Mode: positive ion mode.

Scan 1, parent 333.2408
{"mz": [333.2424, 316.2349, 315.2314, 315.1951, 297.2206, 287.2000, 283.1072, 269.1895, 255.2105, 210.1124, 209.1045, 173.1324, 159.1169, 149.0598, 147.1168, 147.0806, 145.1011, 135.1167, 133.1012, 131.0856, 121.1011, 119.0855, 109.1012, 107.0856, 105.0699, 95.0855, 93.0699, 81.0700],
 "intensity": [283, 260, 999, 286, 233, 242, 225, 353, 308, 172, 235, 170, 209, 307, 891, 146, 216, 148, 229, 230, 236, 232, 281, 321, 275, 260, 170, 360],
 "ann": ["precursor", "", "C21H31O2+ loss of H2O", "", "C21H29O+ loss of 2 H2O", "C19H27O2+ loss of C2H6O", "", "C19H25O+ loss of C2H8O2", "C19H27+ loss of C2H6O3", "", "", "C13H17+", "C12H15+", "C9H9O2+", "C11H15+", "C10H11O+", "C11H13+", "C10H15+", "C10H13+", "C10H11+", "", "C9H11+", "C8H13+", "C8H11+", "C8H9+", "C7H11+", "C7H9+", "C6H9+"]}
Result: The ion is C21H33O3+. Confidence 1.00. RT = 181 s

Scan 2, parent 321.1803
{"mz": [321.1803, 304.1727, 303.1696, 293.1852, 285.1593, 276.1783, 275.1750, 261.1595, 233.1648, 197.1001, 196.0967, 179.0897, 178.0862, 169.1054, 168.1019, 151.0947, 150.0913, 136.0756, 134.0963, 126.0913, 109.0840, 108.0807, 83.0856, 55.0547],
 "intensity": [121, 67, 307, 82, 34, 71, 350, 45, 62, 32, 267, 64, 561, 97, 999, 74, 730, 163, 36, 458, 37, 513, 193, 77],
 "ann": ["precursor", "", "C17H23N2O3+ loss of H2O", "C16H25N2O3+ loss of CO", "", "", "C16H23N2O2+ loss of CH2O2", "C15H21N2O2+ loss of C2H4O2", "C14H21N2O+ loss of C3H4O3", "", "C10H14NO3+", "", "C10H12NO2+", "", "C9H14NO2+", "", "C9H12NO+", "C8H10NO+", "", "C7H12NO+", "", "C7H10N+", "C6H11+", "C4H7+"]}
Result: The ion is C17H25N2O4+. Confidence 1.00. RT = 186 s

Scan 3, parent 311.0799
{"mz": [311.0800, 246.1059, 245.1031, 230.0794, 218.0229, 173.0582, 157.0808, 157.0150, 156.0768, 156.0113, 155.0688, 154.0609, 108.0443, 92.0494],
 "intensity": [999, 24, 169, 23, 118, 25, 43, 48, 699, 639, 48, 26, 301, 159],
 "ann": ["precursor", "", "C12H13N4O2+ loss of H2O2S", "", "C6H8N3O4S+ loss of C6H7N", "", "", "", "C6H10N3O2+", "C6H6NO2S+", "", "C6H8N3O2+", "C6H6NO+", "C6H6N+"]}
Result: Neutral formula C12H14N4O4S ([M+H]+); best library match Sulfadimethoxine, SMILES COc1cc(NS(=O)(=O)c2ccc(N)cc2)nc(OC)n1. Could also be Sulfadoxine (COc1ncnc(NS(=O)(=O)c2ccc(N)cc2)c1OC). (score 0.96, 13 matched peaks). RT = 186 s

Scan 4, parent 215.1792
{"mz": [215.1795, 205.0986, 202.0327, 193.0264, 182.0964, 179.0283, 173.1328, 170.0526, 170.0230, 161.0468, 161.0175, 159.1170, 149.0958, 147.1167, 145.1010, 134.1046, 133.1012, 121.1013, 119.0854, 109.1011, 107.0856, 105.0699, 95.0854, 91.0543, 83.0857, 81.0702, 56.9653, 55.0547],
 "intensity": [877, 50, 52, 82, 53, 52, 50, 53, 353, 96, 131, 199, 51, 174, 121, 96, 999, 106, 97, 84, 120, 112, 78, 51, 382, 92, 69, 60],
 "ann": ["precursor", "", "", "", "", "", "C13H17+ loss of C3H6", "", "", "", "", "C12H15+ loss of C4H8", "", "C11H15+ loss of C5H8", "C11H13+ loss of C5H10", "", "C10H13+ loss of C6H10", "", "C9H11+ loss of C7H12", "C8H13+", "C8H11+", "C8H9+", "C7H11+", "C7H7+", "C6H11+", "C6H9+", "", "C4H7+"]}
Result: The ion is C16H23+. Confidence 1.00. RT = 185 s

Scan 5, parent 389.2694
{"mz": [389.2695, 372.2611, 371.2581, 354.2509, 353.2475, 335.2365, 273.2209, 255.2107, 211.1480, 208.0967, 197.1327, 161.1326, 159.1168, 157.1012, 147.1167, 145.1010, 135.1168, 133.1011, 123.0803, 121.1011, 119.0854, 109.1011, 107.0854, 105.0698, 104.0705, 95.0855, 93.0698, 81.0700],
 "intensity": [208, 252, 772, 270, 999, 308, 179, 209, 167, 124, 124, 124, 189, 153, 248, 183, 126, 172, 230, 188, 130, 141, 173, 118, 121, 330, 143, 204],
 "ann": ["precursor", "", "C24H35O3+ loss of H2O", "", "C24H33O2+ loss of 2 H2O", "C24H31O+ loss of 3 H2O", "C19H29O+", "C19H27+", "C16H19+", "", "C15H17+", "C12H17+", "C12H15+", "C12H13+", "C11H15+", "C11H13+", "C10H15+", "C10H13+", "C8H11O+", "", "C9H11+", "C8H13+", "C8H11+", "C8H9+", "", "C7H11+", "C7H9+", "C6H9+"]}
Result: The ion is C24H37O4+. Confidence 1.00. RT = 185 s

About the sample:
Species: Rattus norvegicus
Instrument: Q Exactive
Study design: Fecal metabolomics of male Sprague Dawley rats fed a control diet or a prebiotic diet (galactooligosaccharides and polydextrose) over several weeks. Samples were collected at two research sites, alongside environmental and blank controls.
Material: feces
Dataset: ONR RatStudy
Repository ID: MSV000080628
